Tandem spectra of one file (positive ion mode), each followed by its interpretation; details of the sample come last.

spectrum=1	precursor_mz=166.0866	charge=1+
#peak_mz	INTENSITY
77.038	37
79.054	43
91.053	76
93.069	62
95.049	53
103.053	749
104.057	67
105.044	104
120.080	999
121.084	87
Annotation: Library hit: Phenylalanine; C9H11NO2; [M+H]+; NC(Cc1ccccc1)C(=O)O. Class: Carboxylic acids and derivatives. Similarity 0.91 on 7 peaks. Retention time: 0.5 min.
Peak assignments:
  79.054 C6H7+ (*c1ccccc1)
  91.053 C7H7+ benzyl/tropylium
  93.069 C7H9+ (*Cc1ccccc1)
  95.049 C6H7O+
  103.053 C8H7+
  120.080 C8H10N+ phenylalanine immonium

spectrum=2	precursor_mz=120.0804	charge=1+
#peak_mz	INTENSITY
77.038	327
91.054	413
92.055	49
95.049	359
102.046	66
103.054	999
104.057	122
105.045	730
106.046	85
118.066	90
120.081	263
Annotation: Ion formula C8H10N+; adduct and structure open. Possibly formed in the source. (p = 1.00). Retention time: 0.5 min.
Peak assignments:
  77.038 C6H5+
  91.054 C7H7+
  103.054 C8H7+
  120.081 C8H10N+ (precursor)

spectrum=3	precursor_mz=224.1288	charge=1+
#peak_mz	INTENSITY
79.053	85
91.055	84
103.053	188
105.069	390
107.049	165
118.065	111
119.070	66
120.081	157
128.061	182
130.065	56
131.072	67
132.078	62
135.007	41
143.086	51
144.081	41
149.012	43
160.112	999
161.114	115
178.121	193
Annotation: Ion formula C12H18NO3+; adduct and structure open. Likely class: Carboxylic acids and derivatives. (p = 1.00). Retention time: 0.8 min.
Peak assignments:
  79.053 C6H7+
  91.055 C7H7+
  103.053 C8H7+
  105.069 C8H9+
  107.049 C7H7O+
  118.065 C8H8N+
  119.070 C5H11O3+
  120.081 C8H10N+
  128.061 C10H8+•
  143.086 C11H11+
  144.081 C10H10N+
  160.112 C11H14N+
  178.121 C11H16NO+

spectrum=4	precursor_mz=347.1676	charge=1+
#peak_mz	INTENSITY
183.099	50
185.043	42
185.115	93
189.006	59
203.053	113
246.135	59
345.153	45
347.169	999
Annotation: C14H28NaO8+; most likely C14H28O8 as [M+Na]+. No structure assigned. (p = 0.96). Retention time: 0.8 min.
Peak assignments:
  183.099 C8H16NaO3+
  185.115 C8H18NaO3+
  203.053 C6H12NaO6+
  347.169 C14H28NaO8+ (precursor)

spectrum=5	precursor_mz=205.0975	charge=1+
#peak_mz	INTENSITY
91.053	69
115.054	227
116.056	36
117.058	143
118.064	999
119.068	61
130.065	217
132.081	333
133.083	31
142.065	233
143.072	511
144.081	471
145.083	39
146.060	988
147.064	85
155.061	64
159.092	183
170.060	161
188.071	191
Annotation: Putatively Tryptophan (C11H12N2O2, [M+H]+): c1cccc2c(CC(N)C(=O)O)c[nH]c12. Class: Organoheterocyclic compounds > Indoles and derivatives. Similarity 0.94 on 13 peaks. Retention time: 0.9 min.
Peak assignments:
  115.054 C9H7+
  117.058 C8H7N+•
  118.064 C8H8N+ (*c1c[nH]c2ccccc12)
  130.065 C9H8N+ indolylmethyl (quinolinium)
  132.081 C9H10N+ (*Cc1c[nH]c2ccccc12)
  142.065 C10H8N+
  143.072 C10H9N+•
  144.081 C10H10N+
  146.060 C9H8NO+
  159.092 C10H11N2+ tryptophan immonium
  170.060 C11H8NO+
  188.071 C11H10NO2+

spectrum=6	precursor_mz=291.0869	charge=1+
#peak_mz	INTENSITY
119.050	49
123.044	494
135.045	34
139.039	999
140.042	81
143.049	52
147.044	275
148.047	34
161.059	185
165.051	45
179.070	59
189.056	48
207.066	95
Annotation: Level 2: epicatechin | C15H14O6 | [M+H]+ | Oc1cc(O)c2c(c1)OC(c1ccc(O)c(O)c1)C(O)C2 The isomer 3`,4,4`,5,7-Pentahydroxyflavan (Oc1cc(O)c2c(c1)OC(c1ccc(O)c(O)c1)CC2O) fits about as well. (Phenylpropanoids and polyketides / Flavonoids). Retention time: 1.6 min.
Peak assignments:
  119.050 C8H7O+
  123.044 C7H7O2+
  135.045 C8H7O2+
  139.039 C7H7O3+
  143.049 C10H7O+
  147.044 C9H7O2+
  161.059 C10H9O2+
  179.070 C10H11O3+

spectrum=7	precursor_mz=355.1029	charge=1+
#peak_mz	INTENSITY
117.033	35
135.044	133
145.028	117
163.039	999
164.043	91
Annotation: [M+H]+, C16H18O9, O=C(C=Cc1ccc(O)c(O)c1)OC1CC(O)(C(=O)O)CC(O)C1O, Chlorogenic Acid [level 2] Alternative with the same formula: Cryptochlorogenic acid (O=C(C=Cc1ccc(O)c(O)c1)OC1C(O)CC(O)(C(=O)O)CC1O). Belongs to Organic oxygen compounds > Organooxygen compounds. Retention time: 2.0 min.
Peak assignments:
  117.033 C8H5O+
  135.044 C8H7O2+
  145.028 C9H5O2+
  163.039 C9H7O3+

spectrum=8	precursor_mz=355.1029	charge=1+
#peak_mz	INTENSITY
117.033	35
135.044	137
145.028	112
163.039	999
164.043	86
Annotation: Putatively Chlorogenic Acid (C16H18O9, [M+H]+): O=C(C=Cc1ccc(O)c(O)c1)OC1CC(O)(C(=O)O)CC(O)C1O The isomer Cryptochlorogenic acid (O=C(C=Cc1ccc(O)c(O)c1)OC1C(O)CC(O)(C(=O)O)CC1O) fits about as well. Class: Organooxygen compounds. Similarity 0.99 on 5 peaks. Retention time: 2.0 min.
Peak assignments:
  117.033 C8H5O+
  135.044 C8H7O2+
  145.028 C9H5O2+
  163.039 C9H7O3+

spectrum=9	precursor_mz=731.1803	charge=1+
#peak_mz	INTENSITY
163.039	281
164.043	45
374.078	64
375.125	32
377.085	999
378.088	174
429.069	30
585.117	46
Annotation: Ion formula C32H36NaO18+; adduct and structure open. Likely class: Organooxygen compounds. (p = 1.00). Retention time: 2.0 min.
Peak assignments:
  163.039 C9H7O3+
  377.085 C18H17O9+

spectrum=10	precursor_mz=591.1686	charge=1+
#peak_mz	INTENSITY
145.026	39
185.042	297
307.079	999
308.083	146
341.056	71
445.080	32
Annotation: Ion formula C26H32NaO14+; adduct and structure open. (p = 0.96). Retention time: 2.2 min.
Peak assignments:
  185.042 C6H10NaO5+

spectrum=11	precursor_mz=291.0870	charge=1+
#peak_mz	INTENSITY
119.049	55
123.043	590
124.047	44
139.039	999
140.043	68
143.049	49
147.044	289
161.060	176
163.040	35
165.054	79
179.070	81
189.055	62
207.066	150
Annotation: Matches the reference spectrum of epicatechin. Formula C15H14O6, ion [M+H]+, structure Oc1cc(O)c2c(c1)OC(c1ccc(O)c(O)c1)C(O)C2. Could also be 3`,4,4`,5,7-Pentahydroxyflavan (Oc1cc(O)c2c(c1)OC(c1ccc(O)c(O)c1)CC2O). Class: Phenylpropanoids and polyketides > Flavonoids. Retention time: 2.6 min.
Peak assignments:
  119.049 C8H7O+
  123.043 C7H7O2+
  139.039 C7H7O3+
  143.049 C10H7O+
  147.044 C9H7O2+
  161.060 C10H9O2+
  165.054 C9H9O3+
  179.070 C10H11O3+
  189.055 C11H9O3+
  207.066 C11H11O4+

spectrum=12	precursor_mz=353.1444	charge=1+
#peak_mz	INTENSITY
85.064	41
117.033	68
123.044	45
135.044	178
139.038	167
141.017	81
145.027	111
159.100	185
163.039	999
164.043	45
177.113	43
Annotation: C14H25O10+; most likely C14H24O10 as [M+H]+. No structure assigned. (p = 0.95). Retention time: 2.6 min.
Peak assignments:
  85.064 C5H9O+
  117.033 C8H5O+
  123.044 C7H7O2+
  135.044 C8H7O2+
  139.038 C7H7O3+
  141.017 C6H5O4+
  159.100 C8H15O3+
  163.039 C9H7O3+

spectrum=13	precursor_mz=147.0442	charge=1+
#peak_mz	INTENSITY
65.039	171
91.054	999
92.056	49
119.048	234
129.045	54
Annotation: Ion formula C9H7O2+; adduct and structure open. (p = 1.00). Retention time: 2.7 min.
Peak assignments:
  65.039 C5H5+
  91.054 C7H7+
  119.048 C8H7O+

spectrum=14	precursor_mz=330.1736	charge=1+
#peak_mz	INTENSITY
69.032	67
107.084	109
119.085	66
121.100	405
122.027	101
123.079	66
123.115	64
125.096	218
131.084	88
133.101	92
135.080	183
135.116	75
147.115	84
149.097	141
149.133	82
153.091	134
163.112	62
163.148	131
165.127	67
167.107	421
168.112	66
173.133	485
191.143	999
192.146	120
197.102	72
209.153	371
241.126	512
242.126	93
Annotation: C16H28NO4S+; most likely C16H27NO4S as [M+H]+. No structure assigned. (p = 0.97). Retention time: 2.8 min.
Possible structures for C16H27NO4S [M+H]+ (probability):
  CC1=C(C(=O)CC(C)SCC(N)C(=O)O)C(C)(C)CC(O)C1 (in silico) (0.11)
  none of these (0.89)
Peak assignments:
  107.084 C8H11+
  119.085 C9H11+
  121.100 C9H13+
  122.027 C3H8NO2S+
  125.096 C8H13O+
  133.101 C10H13+
  135.080 C9H11O+
  135.116 C10H15+
  149.097 C10H13O+
  153.091 C9H13O2+
  163.112 C11H15O+
  163.148 C12H19+
  165.127 C11H17O+
  167.107 C10H15O2+
  173.133 C13H17+
  191.143 C13H19O+
  209.153 C13H21O2+
  241.126 C13H21O2S+

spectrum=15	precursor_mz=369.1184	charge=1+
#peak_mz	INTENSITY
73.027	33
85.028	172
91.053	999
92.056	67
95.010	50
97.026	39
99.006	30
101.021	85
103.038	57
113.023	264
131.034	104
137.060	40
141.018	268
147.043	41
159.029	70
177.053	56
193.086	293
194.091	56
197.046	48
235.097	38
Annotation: Ion formula C17H21O9+; adduct and structure open. Likely class: Organooxygen compounds. (p = 0.98). Retention time: 2.9 min.
Peak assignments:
  85.028 C4H5O2+
  91.053 C7H7+
  103.038 C4H7O3+
  113.023 C5H5O3+
  131.034 C5H7O4+
  141.018 C6H5O4+
  147.043 C9H7O2+
  159.029 C6H7O5+
  193.086 C11H13O3+

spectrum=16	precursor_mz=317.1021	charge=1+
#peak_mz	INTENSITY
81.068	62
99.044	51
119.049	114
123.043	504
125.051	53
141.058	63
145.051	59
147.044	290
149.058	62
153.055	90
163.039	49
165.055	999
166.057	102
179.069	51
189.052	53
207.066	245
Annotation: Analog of Claussequinone (COC1=CC(=O)C(C2COc3cc(O)ccc3C2)=CC1=O); mass difference +30.0106, +CH2O. 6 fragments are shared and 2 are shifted. Ion C17H17O6+, neutral C17H16O6. Treat the relationship as a lead only. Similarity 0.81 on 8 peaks. Retention time: 3.0 min.
Peak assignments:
  123.043 C7H7O2+
  147.044 C9H7O2+
  153.055 C8H9O3+
  163.039 C9H7O3+
  165.055 C9H9O3+
  179.069 C10H11O3+

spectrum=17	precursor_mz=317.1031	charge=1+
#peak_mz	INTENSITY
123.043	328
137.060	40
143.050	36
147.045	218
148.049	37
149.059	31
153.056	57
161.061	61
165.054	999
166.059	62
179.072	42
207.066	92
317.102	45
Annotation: Ion formula C17H17O6+; adduct and structure open. Possibly formed in the source. (p = 0.92). Retention time: 3.0 min.
Peak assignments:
  123.043 C7H7O2+
  165.054 C9H9O3+
  317.102 C17H17O6+ (precursor)

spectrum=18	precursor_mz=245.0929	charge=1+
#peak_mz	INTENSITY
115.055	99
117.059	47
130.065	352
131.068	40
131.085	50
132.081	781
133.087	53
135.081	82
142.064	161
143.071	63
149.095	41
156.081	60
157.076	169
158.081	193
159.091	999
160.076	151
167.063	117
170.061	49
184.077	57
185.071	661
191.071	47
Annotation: Ion formula C13H13N2O3+; adduct and structure open. (p = 1.00). Retention time: 3.1 min.
Peak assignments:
  115.055 C9H7+
  130.065 C9H8N+
  131.085 C10H11+
  132.081 C9H10N+
  135.081 C9H11O+
  142.064 C10H8N+
  149.095 C10H13O+
  156.081 C11H10N+
  157.076 C10H9N2+
  159.091 C10H11N2+
  160.076 C10H10NO+
  170.061 C11H8NO+
  185.071 C11H9N2O+
  191.071 C11H11O3+

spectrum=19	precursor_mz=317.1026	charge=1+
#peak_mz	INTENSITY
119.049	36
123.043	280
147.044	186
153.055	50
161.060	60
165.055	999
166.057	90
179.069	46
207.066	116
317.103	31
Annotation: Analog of 3`,4,4`,5,7-Pentahydroxyflavan (Oc1cc(O)c2c(c1)OC(c1ccc(O)c(O)c1)CC2O); mass difference +26.0157, +C2H2. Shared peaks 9, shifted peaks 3. Formula C17H16O6, [M+H]+. Most simply C2H2 more (two carbons and a double bond), position undetermined. The scaffold is a hypothesis. Retention time: 3.2 min.
Peak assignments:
  119.049 C8H7O+
  123.043 C7H7O2+
  147.044 C9H7O2+
  153.055 C8H9O3+
  165.055 C9H9O3+
  179.069 C10H11O3+
  207.066 C11H11O4+
  317.103 C17H17O6+ (precursor)

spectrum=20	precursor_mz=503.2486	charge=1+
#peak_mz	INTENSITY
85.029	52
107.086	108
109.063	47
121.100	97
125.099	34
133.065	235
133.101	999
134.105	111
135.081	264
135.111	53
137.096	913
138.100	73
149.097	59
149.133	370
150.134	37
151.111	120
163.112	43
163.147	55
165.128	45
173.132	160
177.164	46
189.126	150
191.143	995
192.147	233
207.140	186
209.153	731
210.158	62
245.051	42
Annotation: Ion formula C24H39O11+; adduct and structure open. Likely class: Fatty Acyls. (p = 1.00). Retention time: 3.4 min.
Peak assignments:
  85.029 C4H5O2+
  121.100 C9H13+
  133.065 C9H9O+
  133.101 C10H13+
  135.081 C9H11O+
  137.096 C9H13O+
  149.133 C11H17+
  151.111 C10H15O+
  163.112 C11H15O+
  163.147 C12H19+
  165.128 C11H17O+
  173.132 C13H17+
  177.164 C13H21+
  189.126 C13H17O+
  191.143 C13H19O+
  209.153 C13H21O2+
  245.051 C6H13O10+

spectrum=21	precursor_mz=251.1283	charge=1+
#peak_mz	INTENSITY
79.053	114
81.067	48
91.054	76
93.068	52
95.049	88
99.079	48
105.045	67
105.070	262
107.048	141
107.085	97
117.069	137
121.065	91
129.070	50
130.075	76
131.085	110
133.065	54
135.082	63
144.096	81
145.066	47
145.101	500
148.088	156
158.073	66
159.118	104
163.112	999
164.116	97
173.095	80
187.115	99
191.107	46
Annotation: C14H19O4+; most likely C14H18O4 as [M+H]+. No structure assigned. (p = 0.74). Retention time: 3.6 min.
Peak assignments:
  79.053 C6H7+
  91.054 C7H7+
  95.049 C6H7O+
  99.079 C6H11O+
  105.070 C8H9+
  107.048 C7H7O+
  107.085 C8H11+
  117.069 C9H9+
  121.065 C8H9O+
  129.070 C10H9+
  131.085 C10H11+
  133.065 C9H9O+
  145.101 C11H13+
  148.088 C10H12O+•
  163.112 C11H15O+
  173.095 C12H13O+
  191.107 C12H15O2+

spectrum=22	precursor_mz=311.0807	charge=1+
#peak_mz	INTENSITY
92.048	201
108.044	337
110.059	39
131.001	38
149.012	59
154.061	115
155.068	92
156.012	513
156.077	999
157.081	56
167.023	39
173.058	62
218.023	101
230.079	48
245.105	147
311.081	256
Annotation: C12H14N4O4S, seen as [M+H]+. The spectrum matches Sulfadimethoxine, COc1cc(NS(=O)(=O)c2ccc(N)cc2)nc(OC)n1 (MSI level 2). Could also be Sulfadoxine (COc1ncnc(NS(=O)(=O)c2ccc(N)cc2)c1OC). Compound class: Benzenoids / Benzene and substituted derivatives. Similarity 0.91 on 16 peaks. Retention time: 3.8 min.
Peak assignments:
  92.048 C6H6N+
  108.044 C6H6NO+
  154.061 C6H8N3O2+
  156.012 C6H6NO2S+
  156.077 C6H10N3O2+
  218.023 C6H8N3O4S+
  311.081 C12H15N4O4S+ (precursor)

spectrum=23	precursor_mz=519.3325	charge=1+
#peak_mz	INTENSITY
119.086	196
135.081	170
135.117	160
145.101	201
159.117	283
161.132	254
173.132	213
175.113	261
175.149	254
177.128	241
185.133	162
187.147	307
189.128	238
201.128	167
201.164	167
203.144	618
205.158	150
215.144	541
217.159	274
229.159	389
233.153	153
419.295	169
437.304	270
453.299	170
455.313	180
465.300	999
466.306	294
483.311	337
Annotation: C30H47O7+; most likely C30H46O7 as [M+H]+. No structure assigned. (p = 0.98). Retention time: 4.3 min.
Peak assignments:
  119.086 C9H11+
  135.081 C9H11O+
  135.117 C10H15+
  145.101 C11H13+
  159.117 C12H15+
  161.132 C12H17+
  173.132 C13H17+
  175.149 C13H19+
  185.133 C14H17+
  187.147 C14H19+
  189.128 C13H17O+
  201.164 C15H21+
  205.158 C14H21O+
  217.159 C15H21O+
  229.159 C16H21O+
  233.153 C15H21O2+
  419.295 C29H39O2+
  437.304 C29H41O3+
  453.299 C29H41O4+
  455.313 C29H43O4+
  465.300 C30H41O4+
  483.311 C30H43O5+

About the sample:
Species: Malus domestica
Mass spectrometer: maXis
This injection: material: apple cider; extract: ethanol-water (9:1); method: maXis Impact HD, C18, positive; strain: Granny
MassIVE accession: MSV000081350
